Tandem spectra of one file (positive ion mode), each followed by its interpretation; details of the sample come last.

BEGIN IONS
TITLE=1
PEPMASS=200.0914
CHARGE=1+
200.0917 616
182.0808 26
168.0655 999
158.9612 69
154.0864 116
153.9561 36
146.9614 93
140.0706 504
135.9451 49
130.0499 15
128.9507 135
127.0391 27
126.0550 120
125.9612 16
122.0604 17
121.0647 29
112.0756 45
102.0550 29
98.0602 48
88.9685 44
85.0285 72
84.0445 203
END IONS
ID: The ion is C9H14NO4+. (p = 1.00). tR 3.2 min.
Peak assignments: m/z 200.0917 precursor | m/z 168.0655 C8H10NO3+ (CH4O lost) | m/z 154.0864 C8H12NO2+ (CH2O2 lost) | m/z 140.0706 C7H10NO2+ (C2H4O2 lost) | m/z 126.0550 C6H8NO2+ (C3H6O2 lost) | m/z 112.0756 C6H10NO+ (C3H4O3 lost) | m/z 98.0602 C5H8NO+ (C4H6O3 lost) | m/z 85.0285 C4H5O2+ (C5H9NO2 lost) | m/z 84.0445 C4H6NO+ (C5H8O3 lost)

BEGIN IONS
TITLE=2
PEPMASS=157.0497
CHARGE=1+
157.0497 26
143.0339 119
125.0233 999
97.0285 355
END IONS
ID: Ion C7H9O4+, likely [M+H]+ of C7H8O4; structure open. (p = 0.97). tR 3.2 min.
Peak assignments: m/z 157.0497 precursor | m/z 143.0339 C6H7O4+ (CH2 lost) | m/z 125.0233 C6H5O3+ (CH4O lost) | m/z 97.0285 C5H5O2+ (C2H4O2 lost)

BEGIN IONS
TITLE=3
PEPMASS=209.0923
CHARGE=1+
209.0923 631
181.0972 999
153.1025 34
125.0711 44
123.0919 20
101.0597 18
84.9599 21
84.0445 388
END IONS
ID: The ion is C10H13N2O3+. Class: Carboxylic acids and derivatives. (p = 0.99). tR 3.2 min.
Peak assignments: m/z 209.0923 precursor | m/z 181.0972 C9H13N2O2+ (CO lost) | m/z 125.0711 C6H9N2O+ (C4H4O2 lost) | m/z 84.0445 C4H6NO+ (C6H7NO2 lost)

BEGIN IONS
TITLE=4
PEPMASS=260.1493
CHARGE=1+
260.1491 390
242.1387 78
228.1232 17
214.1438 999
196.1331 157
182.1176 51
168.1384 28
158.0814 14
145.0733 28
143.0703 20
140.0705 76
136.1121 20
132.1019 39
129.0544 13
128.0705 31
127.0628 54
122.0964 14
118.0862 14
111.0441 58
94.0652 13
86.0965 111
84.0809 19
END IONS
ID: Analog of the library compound (CC(C)CC(NCCCCCC(=O)O)C(=O)O); mass difference +13.9793, +O -H2. (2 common, 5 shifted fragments) Likely C12H21NO5, observed as [M+H]+. Reads as CH2 oxidized to a carbonyl. The scaffold is a hypothesis. tR 3.2 min.
Peak assignments: m/z 260.1491 precursor | m/z 214.1438 C11H20NO3+ (CH2O2 lost) | m/z 196.1331 C11H18NO2+ (CH2O2 + H2O lost) | m/z 168.1384 C10H18NO+ (C2H4O4 lost) | m/z 140.0705 C7H10NO2+ (C5H12O3 lost) | m/z 132.1019 C6H14NO2+ (C6H8O3 lost) | m/z 129.0544 C6H9O3+ (C6H13NO2 lost) | m/z 128.0705 C6H10NO2+ (C6H12O3 lost) | m/z 111.0441 C6H7O2+ (C6H15NO3 lost) | m/z 86.0965 C5H12N+ (C7H10O5 lost)

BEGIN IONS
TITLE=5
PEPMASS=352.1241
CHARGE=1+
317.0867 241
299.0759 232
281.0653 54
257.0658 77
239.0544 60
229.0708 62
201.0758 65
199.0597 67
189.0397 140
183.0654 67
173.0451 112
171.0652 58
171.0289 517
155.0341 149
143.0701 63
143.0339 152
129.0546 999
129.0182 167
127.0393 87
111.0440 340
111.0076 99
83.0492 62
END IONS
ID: The ion is C13H22NO10+. (p = 0.99). tR 3.3 min.
Peak assignments: m/z 317.0867 C13H17O9+ (H2O + NH3 lost) | m/z 299.0759 C13H15O8+ (2 H2O + NH3 lost) | m/z 281.0653 C13H13O7+ (H9NO3 lost) | m/z 257.0658 C11H13O7+ (C2H9NO3 lost) | m/z 239.0544 C11H11O6+ (C2H11NO4 lost) | m/z 229.0708 C10H13O6+ (C3H9NO4 lost) | m/z 201.0758 C9H13O5+ (C4H9NO5 lost) | m/z 199.0597 C9H11O5+ (C4H11NO5 lost) | m/z 189.0397 C7H9O6+ (C6H13NO4 lost) | m/z 183.0654 C9H11O4+ (C4H11NO6 lost) | m/z 173.0451 C7H9O5+ (C6H13NO5 lost) | m/z 171.0652 C8H11O4+ (C5H11NO6 lost) | m/z 171.0289 C7H7O5+ (C6H15NO5 lost) | m/z 155.0341 C7H7O4+ (C6H15NO6 lost) | m/z 143.0701 C7H11O3+ | m/z 143.0339 C6H7O4+ | m/z 129.0546 C6H9O3+ | m/z 129.0182 C5H5O4+ | m/z 127.0393 C6H7O3+ | m/z 111.0440 C6H7O2+ | m/z 111.0076 C5H3O3+ | m/z 83.0492 C5H7O+

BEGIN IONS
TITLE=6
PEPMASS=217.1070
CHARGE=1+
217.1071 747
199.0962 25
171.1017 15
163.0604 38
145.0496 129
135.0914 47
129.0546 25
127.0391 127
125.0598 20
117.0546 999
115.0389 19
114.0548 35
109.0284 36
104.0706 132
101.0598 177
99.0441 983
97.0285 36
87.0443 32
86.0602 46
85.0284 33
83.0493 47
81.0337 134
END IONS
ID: The ion is C10H17O5+. (p = 0.98). tR 3.3 min.
Peak assignments: m/z 217.1071 precursor | m/z 145.0496 C6H9O4+ (C4H8O lost) | m/z 127.0391 C6H7O3+ (C4H10O2 lost) | m/z 117.0546 C5H9O3+ (C5H8O2 lost) | m/z 101.0598 C5H9O2+ (C5H8O3 lost) | m/z 99.0441 C5H7O2+ (C5H10O3 lost) | m/z 83.0493 C5H7O+ (C5H10O4 lost) | m/z 81.0337 C5H5O+ (C5H12O4 lost)

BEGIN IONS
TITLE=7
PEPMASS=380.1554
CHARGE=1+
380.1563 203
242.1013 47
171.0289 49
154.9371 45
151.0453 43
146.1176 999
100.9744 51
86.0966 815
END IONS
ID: The ion is best explained as C15H26NO10+. tR 3.3 min.
Peak assignments: m/z 380.1563 precursor | m/z 242.1013 C11H16NO5+ (C4H10O5 lost) | m/z 171.0289 C7H7O5+

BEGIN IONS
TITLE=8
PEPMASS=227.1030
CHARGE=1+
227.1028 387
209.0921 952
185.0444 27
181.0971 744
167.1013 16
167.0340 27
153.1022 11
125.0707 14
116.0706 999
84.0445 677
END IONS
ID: Ion C10H15N2O4+, likely [M+H]+ of C10H14N2O4; structure open. Class: Carboxylic acids and derivatives. (p = 0.88). tR 3.3 min.
Structure candidates for C10H14N2O4 [M+H]+, most likely first: PyroGlu-Pro, O=C1CCC(C(=O)N2CCCC2C(=O)O)N1 45% | CC1=NC(C(=O)N2CCCC2C(=O)O)CO1 5% | Cyclo(Pro-Glu), O=C(O)CCC1NC(=O)C2CCCN2C1=O 3% | not listed 47%
Peak assignments: m/z 227.1028 precursor | m/z 209.0921 C10H13N2O3+ (H2O lost) | m/z 181.0971 C9H13N2O2+ (CH2O2 lost) | m/z 116.0706 C5H10NO2+ (C5H5NO2 lost) | m/z 84.0445 C4H6NO+ (C6H9NO3 lost)

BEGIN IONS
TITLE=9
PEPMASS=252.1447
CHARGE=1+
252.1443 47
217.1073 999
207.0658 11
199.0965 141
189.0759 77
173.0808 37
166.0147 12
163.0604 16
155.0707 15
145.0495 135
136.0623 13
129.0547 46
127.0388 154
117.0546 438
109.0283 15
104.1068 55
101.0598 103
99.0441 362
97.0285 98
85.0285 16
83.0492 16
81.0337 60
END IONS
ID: Ion C10H22NO6+, likely [M+NH4]+ of C10H18O6; structure open. (p = 0.97). tR 3.3 min.
Peak assignments: m/z 252.1443 precursor | m/z 217.1073 C10H17O5+ (H2O + NH3 lost) | m/z 199.0965 C10H15O4+ (2 H2O + NH3 lost) | m/z 189.0759 C8H13O5+ (C2H9NO lost) | m/z 129.0547 C6H9O3+ (C4H13NO3 lost) | m/z 127.0388 C6H7O3+ (C4H15NO3 lost) | m/z 117.0546 C5H9O3+ (C5H13NO3 lost) | m/z 101.0598 C5H9O2+ (C5H13NO4 lost) | m/z 99.0441 C5H7O2+ (C5H15NO4 lost) | m/z 97.0285 C5H5O2+ (C5H17NO4 lost) | m/z 81.0337 C5H5O+ (C5H17NO5 lost)

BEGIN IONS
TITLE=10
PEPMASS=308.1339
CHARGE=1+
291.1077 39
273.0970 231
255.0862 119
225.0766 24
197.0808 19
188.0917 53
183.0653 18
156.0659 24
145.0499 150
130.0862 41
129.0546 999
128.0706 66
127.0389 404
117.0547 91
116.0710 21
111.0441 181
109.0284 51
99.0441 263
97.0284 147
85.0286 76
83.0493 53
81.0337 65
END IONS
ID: Ion C12H22NO8+, likely [M+NH4]+ of C12H18O8; structure open. (p = 0.97). tR 3.3 min.
Peak assignments: m/z 273.0970 C12H17O7+ (H2O + NH3 lost) | m/z 255.0862 C12H15O6+ (2 H2O + NH3 lost) | m/z 188.0917 C8H14NO4+ (C4H8O4 lost) | m/z 145.0499 C6H9O4+ (C6H13NO4 lost) | m/z 129.0546 C6H9O3+ (C6H13NO5 lost) | m/z 127.0389 C6H7O3+ (C6H15NO5 lost) | m/z 117.0547 C5H9O3+ (C7H13NO5 lost) | m/z 111.0441 C6H7O2+ (C6H15NO6 lost) | m/z 109.0284 C6H5O2+ (C6H17NO6 lost) | m/z 99.0441 C5H7O2+ | m/z 97.0284 C5H5O2+ | m/z 85.0286 C4H5O2+ | m/z 83.0493 C5H7O+ | m/z 81.0337 C5H5O+

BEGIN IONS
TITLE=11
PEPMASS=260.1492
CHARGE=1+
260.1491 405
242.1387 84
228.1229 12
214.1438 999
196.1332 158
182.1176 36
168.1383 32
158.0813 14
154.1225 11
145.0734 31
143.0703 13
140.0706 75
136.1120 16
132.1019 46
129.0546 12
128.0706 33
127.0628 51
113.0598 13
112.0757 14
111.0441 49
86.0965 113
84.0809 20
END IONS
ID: Level 3: related to the [M+H]+ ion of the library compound, CC(C)CC(NCCCCCC(=O)O)C(=O)O, with +O -H2 (+13.9793 Da). (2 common, 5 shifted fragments) Formula C12H21NO5, [M+H]+. Suggests CH2 oxidized to a carbonyl. The scaffold is a hypothesis. tR 3.3 min.
Peak assignments: m/z 260.1491 precursor | m/z 214.1438 C11H20NO3+ (CH2O2 lost) | m/z 196.1332 C11H18NO2+ (CH2O2 + H2O lost) | m/z 168.1383 C10H18NO+ (C2H4O4 lost) | m/z 140.0706 C7H10NO2+ (C5H12O3 lost) | m/z 132.1019 C6H14NO2+ (C6H8O3 lost) | m/z 129.0546 C6H9O3+ (C6H13NO2 lost) | m/z 128.0706 C6H10NO2+ (C6H12O3 lost) | m/z 112.0757 C6H10NO+ (C6H12O4 lost) | m/z 111.0441 C6H7O2+ (C6H15NO3 lost) | m/z 86.0965 C5H12N+ (C7H10O5 lost)

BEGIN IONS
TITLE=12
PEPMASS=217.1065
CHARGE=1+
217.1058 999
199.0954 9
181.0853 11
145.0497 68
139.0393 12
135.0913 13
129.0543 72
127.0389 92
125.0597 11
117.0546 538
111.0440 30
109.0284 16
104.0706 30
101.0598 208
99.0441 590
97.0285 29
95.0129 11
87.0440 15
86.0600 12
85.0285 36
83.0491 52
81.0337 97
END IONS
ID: The ion is C10H17O5+. (p = 0.98). tR 3.4 min.
Peak assignments: m/z 217.1058 precursor | m/z 145.0497 C6H9O4+ (C4H8O lost) | m/z 129.0543 C6H9O3+ (C4H8O2 lost) | m/z 127.0389 C6H7O3+ (C4H10O2 lost) | m/z 117.0546 C5H9O3+ (C5H8O2 lost) | m/z 111.0440 C6H7O2+ (C4H10O3 lost) | m/z 101.0598 C5H9O2+ (C5H8O3 lost) | m/z 99.0441 C5H7O2+ (C5H10O3 lost) | m/z 97.0285 C5H5O2+ (C5H12O3 lost) | m/z 85.0285 C4H5O2+ (C6H12O3 lost) | m/z 83.0491 C5H7O+ (C5H10O4 lost) | m/z 81.0337 C5H5O+ (C5H12O4 lost)

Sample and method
Organism or sample type: Serratia plymuthica
MS platform: Q-Exactive
Preparation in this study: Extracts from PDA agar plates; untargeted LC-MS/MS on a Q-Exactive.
Treatment: monoculture
Medium: PDA agar
Study: Fusarium - Serratia Interaction
Repository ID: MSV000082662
